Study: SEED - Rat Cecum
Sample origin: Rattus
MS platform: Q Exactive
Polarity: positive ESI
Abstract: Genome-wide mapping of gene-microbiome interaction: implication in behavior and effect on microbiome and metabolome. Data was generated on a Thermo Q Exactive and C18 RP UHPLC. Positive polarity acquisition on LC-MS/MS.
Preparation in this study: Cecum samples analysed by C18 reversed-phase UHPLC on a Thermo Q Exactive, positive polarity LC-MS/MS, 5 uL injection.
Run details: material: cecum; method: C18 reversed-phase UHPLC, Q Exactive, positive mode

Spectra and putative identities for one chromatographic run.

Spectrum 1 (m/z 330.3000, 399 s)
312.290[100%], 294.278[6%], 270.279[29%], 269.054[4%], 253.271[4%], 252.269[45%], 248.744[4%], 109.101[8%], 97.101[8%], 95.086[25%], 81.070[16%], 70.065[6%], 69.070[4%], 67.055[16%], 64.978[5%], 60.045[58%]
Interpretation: Likely formula C19H39NO3 ([M+H]+, ion C19H40NO3+). Likely class: Sphingolipids.
Fragment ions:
m/z 312.290 C19H38NO2+
m/z 270.279 C17H36NO+
m/z 252.269 C17H34N+
m/z 109.101 C8H13+
m/z 97.101 C7H13+
m/z 95.086 C7H11+
m/z 81.070 C6H9+
m/z 70.065 C4H8N+
m/z 69.070 C5H9+
m/z 67.055 C5H7+
m/z 60.045 C2H6NO+

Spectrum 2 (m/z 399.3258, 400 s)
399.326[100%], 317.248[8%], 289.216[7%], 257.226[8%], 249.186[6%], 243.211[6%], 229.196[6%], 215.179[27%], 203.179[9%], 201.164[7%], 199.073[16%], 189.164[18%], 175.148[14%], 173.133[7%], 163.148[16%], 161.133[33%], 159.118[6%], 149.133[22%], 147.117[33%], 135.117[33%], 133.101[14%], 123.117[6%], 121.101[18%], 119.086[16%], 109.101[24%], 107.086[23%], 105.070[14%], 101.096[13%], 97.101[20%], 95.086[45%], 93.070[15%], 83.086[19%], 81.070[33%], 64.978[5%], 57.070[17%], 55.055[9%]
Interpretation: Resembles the [M+H-2H2O]+ spectrum of ChenoDeoxyCholic acid (CC(CCC(=O)O)C1CCC2C3C(O)CC4CC(O)CCC4(C)C3CCC12C, m/z 357.2788); the precursor differs by +C3H6. That gives C27H43O2+. Treat the relationship as a lead only.
Fragment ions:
m/z 399.326 C27H43O2+ precursor
m/z 317.248 C21H33O2+
m/z 289.216 C19H29O2+
m/z 257.226 C19H29+
m/z 249.186 C16H25O2+
m/z 243.211 C18H27+
m/z 229.196 C17H25+
m/z 215.179 C16H23+
m/z 203.179 C15H23+
m/z 201.164 C15H21+
m/z 189.164 C14H21+
m/z 175.148 C13H19+
m/z 173.133 C13H17+
m/z 163.148 C12H19+
m/z 161.133 C12H17+
m/z 159.118 C12H15+
m/z 149.133 C11H17+
m/z 147.117 C11H15+
m/z 135.117 C10H15+
m/z 133.101 C10H13+
m/z 123.117 C9H15+
m/z 121.101 C9H13+
m/z 119.086 C9H11+
m/z 109.101 C8H13+
m/z 107.086 C8H11+
m/z 105.070 C8H9+
m/z 97.101 C7H13+
m/z 95.086 C7H11+
m/z 93.070 C7H9+
m/z 83.086 C6H11+
m/z 81.070 C6H9+
m/z 55.055 C4H7+

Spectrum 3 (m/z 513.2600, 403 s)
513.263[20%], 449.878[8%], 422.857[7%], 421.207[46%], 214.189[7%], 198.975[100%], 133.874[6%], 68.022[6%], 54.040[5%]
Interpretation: No annotation.

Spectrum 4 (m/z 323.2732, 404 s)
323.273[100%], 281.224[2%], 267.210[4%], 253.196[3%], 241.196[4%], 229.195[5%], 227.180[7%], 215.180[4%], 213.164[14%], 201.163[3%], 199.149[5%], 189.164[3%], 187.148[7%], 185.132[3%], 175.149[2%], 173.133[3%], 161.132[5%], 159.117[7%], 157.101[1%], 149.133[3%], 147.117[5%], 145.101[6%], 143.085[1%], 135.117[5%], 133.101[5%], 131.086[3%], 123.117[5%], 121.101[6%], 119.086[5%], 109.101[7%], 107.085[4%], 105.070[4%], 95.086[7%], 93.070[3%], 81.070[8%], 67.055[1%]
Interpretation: The ion is C24H35+.
Fragment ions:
m/z 323.273 C24H35+ precursor
m/z 267.210 C20H27+
m/z 253.196 C19H25+
m/z 241.196 C18H25+
m/z 229.195 C17H25+
m/z 227.180 C17H23+
m/z 215.180 C16H23+
m/z 213.164 C16H21+
m/z 201.163 C15H21+
m/z 199.149 C15H19+
m/z 189.164 C14H21+
m/z 187.148 C14H19+
m/z 185.132 C14H17+
m/z 175.149 C13H19+
m/z 173.133 C13H17+
m/z 161.132 C12H17+
m/z 159.117 C12H15+
m/z 157.101 C12H13+
m/z 149.133 C11H17+
m/z 147.117 C11H15+
m/z 145.101 C11H13+
m/z 143.085 C11H11+
m/z 135.117 C10H15+
m/z 133.101 C10H13+
m/z 131.086 C10H11+
m/z 123.117 C9H15+
m/z 121.101 C9H13+
m/z 119.086 C9H11+
m/z 109.101 C8H13+
m/z 107.085 C8H11+
m/z 105.070 C8H9+
m/z 95.086 C7H11+
m/z 93.070 C7H9+
m/z 81.070 C6H9+
m/z 67.055 C5H7+

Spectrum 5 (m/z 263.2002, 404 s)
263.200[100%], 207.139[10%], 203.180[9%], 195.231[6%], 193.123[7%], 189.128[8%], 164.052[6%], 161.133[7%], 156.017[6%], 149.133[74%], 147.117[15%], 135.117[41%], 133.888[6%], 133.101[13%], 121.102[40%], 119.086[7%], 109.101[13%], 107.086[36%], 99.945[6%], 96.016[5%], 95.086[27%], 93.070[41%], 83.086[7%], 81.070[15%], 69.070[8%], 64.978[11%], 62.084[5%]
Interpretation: The ion is C17H27O2+. Likely class: Prenol lipids.
Fragment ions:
m/z 263.200 C17H27O2+ precursor
m/z 207.139 C13H19O2+
m/z 203.180 C15H23+
m/z 193.123 C12H17O2+
m/z 189.128 C13H17O+
m/z 161.133 C12H17+
m/z 149.133 C11H17+
m/z 147.117 C11H15+
m/z 135.117 C10H15+
m/z 133.101 C10H13+
m/z 121.102 C9H13+
m/z 119.086 C9H11+
m/z 109.101 C8H13+
m/z 107.086 C8H11+
m/z 95.086 C7H11+
m/z 93.070 C7H9+
m/z 83.086 C6H11+
m/z 81.070 C6H9+
m/z 69.070 C5H9+

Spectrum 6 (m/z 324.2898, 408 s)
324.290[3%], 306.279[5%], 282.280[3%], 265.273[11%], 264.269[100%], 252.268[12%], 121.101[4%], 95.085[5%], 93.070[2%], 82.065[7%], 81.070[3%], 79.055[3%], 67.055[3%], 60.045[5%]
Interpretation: Lipid Cer 18:1;O2/2:0 (C20H39NO3, [M+H-H2O]+), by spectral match. (ceramide).
Fragment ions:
m/z 324.290 C20H38NO2+ precursor
m/z 306.279 C20H36NO+
m/z 282.280 C18H36NO+
m/z 264.269 C18H34N+
m/z 252.268 C17H34N+
m/z 121.101 C9H13+
m/z 95.085 C7H11+
m/z 93.070 C7H9+
m/z 81.070 C6H9+
m/z 79.055 C6H7+
m/z 67.055 C5H7+
m/z 60.045 C2H6NO+

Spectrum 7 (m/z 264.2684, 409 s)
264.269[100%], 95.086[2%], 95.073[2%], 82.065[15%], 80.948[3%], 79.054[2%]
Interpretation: The ion is C18H34N+.
Fragment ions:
m/z 264.269 C18H34N+ precursor
m/z 95.086 C7H11+
m/z 82.065 C5H8N+
m/z 79.054 C6H7+

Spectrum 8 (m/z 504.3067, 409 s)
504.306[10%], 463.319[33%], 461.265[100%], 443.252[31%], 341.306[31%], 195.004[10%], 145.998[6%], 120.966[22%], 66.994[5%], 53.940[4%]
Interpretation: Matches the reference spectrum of LPE 18:0: C23H48NO7P, ion [M+Na]+. Branching and the place of the chain on the backbone are not determined. Belongs to lysophosphatidylethanolamine.
Fragment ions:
m/z 504.306 C23H48NNaO7P+ precursor
m/z 461.265 C21H43NaO7P+
m/z 443.252 C21H41NaO6P+
m/z 341.306 C21H41O3+
m/z 195.004 C3H9NaO6P+
m/z 145.998 C2H6NNaO3P+

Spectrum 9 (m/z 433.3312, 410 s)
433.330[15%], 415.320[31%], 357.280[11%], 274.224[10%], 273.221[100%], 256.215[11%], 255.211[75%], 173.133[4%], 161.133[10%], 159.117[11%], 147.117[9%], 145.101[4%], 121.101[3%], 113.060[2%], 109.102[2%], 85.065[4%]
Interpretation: The ion is C27H45O4+.
Fragment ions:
m/z 433.330 C27H45O4+ precursor
m/z 415.320 C27H43O3+
m/z 357.280 C24H37O2+
m/z 273.221 C19H29O+
m/z 255.211 C19H27+
m/z 173.133 C13H17+
m/z 161.133 C12H17+
m/z 159.117 C12H15+
m/z 147.117 C11H15+

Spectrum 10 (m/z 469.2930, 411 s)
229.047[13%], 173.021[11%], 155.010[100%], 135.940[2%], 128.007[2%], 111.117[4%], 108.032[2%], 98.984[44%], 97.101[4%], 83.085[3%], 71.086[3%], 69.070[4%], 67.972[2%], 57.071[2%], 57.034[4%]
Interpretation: Lipid LPG O-16:1 (C22H45O8P, [M+H]+); chains and positions are not fixed.
Fragment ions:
m/z 229.047 C6H14O7P+
m/z 173.021 C3H10O6P+
m/z 155.010 C3H8O5P+
m/z 98.984 H4O4P+
m/z 69.070 C5H9+
m/z 57.034 C3H5O+

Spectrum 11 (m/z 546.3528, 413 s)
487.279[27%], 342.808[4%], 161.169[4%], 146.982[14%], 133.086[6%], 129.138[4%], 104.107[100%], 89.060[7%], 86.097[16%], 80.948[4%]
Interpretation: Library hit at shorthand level: LPC 18:0 | C26H54NO7P | [M+Na]+. Branching and the place of the chain on the backbone are not determined. Class: lysophosphatidylcholine.
Fragment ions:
m/z 487.279 C23H45NaO7P+
m/z 146.982 C2H5NaO4P+
m/z 104.107 C5H14NO+
m/z 86.097 C5H12N+

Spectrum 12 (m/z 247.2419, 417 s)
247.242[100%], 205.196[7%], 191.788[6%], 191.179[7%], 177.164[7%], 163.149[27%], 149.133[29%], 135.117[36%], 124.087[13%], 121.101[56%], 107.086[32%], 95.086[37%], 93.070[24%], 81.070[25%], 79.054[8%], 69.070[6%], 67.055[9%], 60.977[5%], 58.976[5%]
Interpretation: The ion is C18H31+.
Fragment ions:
m/z 247.242 C18H31+ precursor
m/z 191.179 C14H23+
m/z 177.164 C13H21+
m/z 163.149 C12H19+
m/z 149.133 C11H17+
m/z 135.117 C10H15+
m/z 121.101 C9H13+
m/z 107.086 C8H11+
m/z 95.086 C7H11+
m/z 93.070 C7H9+
m/z 81.070 C6H9+
m/z 79.054 C6H7+
m/z 69.070 C5H9+
m/z 67.055 C5H7+

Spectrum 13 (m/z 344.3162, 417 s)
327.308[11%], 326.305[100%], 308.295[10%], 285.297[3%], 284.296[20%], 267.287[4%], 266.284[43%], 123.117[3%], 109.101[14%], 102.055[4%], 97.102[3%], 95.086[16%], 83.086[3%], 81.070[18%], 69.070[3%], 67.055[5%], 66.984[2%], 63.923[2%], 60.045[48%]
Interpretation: Lipid Cer 20:0;O2 (C20H41NO3, [M+H]+); chains and positions are not fixed.
Fragment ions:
m/z 326.305 C20H40NO2+
m/z 308.295 C20H38NO+
m/z 284.296 C18H38NO+
m/z 266.284 C18H36N+
m/z 109.101 C8H13+
m/z 95.086 C7H11+
m/z 81.070 C6H9+
m/z 67.055 C5H7+
m/z 60.045 C2H6NO+

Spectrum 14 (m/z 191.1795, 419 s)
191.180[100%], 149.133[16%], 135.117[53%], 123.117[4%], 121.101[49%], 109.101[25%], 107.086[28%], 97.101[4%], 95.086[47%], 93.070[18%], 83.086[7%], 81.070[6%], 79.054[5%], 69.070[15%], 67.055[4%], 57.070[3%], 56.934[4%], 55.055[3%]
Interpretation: The ion is C14H23+.
Fragment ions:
m/z 191.180 C14H23+ precursor
m/z 149.133 C11H17+
m/z 135.117 C10H15+
m/z 123.117 C9H15+
m/z 121.101 C9H13+
m/z 109.101 C8H13+
m/z 107.086 C8H11+
m/z 97.101 C7H13+
m/z 95.086 C7H11+
m/z 93.070 C7H9+
m/z 83.086 C6H11+
m/z 81.070 C6H9+
m/z 79.054 C6H7+
m/z 69.070 C5H9+
m/z 67.055 C5H7+
m/z 57.070 C4H9+
m/z 55.055 C4H7+

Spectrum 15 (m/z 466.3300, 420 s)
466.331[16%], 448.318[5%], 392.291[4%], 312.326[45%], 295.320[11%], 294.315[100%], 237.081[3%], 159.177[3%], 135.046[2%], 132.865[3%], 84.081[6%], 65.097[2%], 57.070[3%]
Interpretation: Likely formula C23H48NO6P ([M+H]+, ion C23H49NO6P+). Likely class: Glycerophospholipids.
Ranked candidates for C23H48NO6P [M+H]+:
CCCCCCCCC=CCCCCCCCCNCCOP(=O)(O)OCC(O)CO (in silico) 0.09
other 0.91
Fragment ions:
m/z 466.331 C23H49NO6P+ precursor
m/z 448.318 C23H47NO5P+
m/z 312.326 C20H42NO+
m/z 294.315 C20H40N+
m/z 84.081 C5H10N+

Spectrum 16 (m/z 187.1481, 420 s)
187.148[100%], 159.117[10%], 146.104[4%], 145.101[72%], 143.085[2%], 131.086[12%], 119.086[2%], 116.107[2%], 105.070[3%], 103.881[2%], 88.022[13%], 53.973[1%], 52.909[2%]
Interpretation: The ion is C14H19+.
Fragment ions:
m/z 187.148 C14H19+ precursor
m/z 159.117 C12H15+
m/z 145.101 C11H13+
m/z 131.086 C10H11+

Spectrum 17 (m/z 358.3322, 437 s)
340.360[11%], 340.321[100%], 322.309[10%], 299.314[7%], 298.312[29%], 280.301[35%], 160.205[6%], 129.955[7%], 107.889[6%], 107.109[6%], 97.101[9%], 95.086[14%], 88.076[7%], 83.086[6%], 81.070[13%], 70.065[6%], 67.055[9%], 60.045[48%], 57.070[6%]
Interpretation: Lipid Cer 21:0;O2 (C21H43NO3, [M+H]+); chains and positions are not fixed.
Fragment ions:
m/z 340.321 C21H42NO2+
m/z 298.312 C19H40NO+
m/z 280.301 C19H38N+
m/z 97.101 C7H13+
m/z 95.086 C7H11+
m/z 88.076 C4H10NO+
m/z 83.086 C6H11+
m/z 81.070 C6H9+
m/z 70.065 C4H8N+
m/z 67.055 C5H7+
m/z 60.045 C2H6NO+
m/z 57.070 C4H9+

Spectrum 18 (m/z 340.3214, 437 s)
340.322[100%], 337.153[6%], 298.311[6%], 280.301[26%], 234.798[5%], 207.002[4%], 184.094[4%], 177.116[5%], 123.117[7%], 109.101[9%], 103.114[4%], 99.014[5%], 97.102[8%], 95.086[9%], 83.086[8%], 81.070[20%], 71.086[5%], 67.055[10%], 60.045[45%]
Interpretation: The ion is C21H42NO2+. Likely class: Carboxylic acids and derivatives.
Fragment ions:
m/z 340.322 C21H42NO2+ precursor
m/z 298.311 C19H40NO+
m/z 280.301 C19H38N+
m/z 123.117 C9H15+
m/z 109.101 C8H13+
m/z 97.102 C7H13+
m/z 95.086 C7H11+
m/z 83.086 C6H11+
m/z 81.070 C6H9+
m/z 71.086 C5H11+
m/z 67.055 C5H7+
m/z 60.045 C2H6NO+
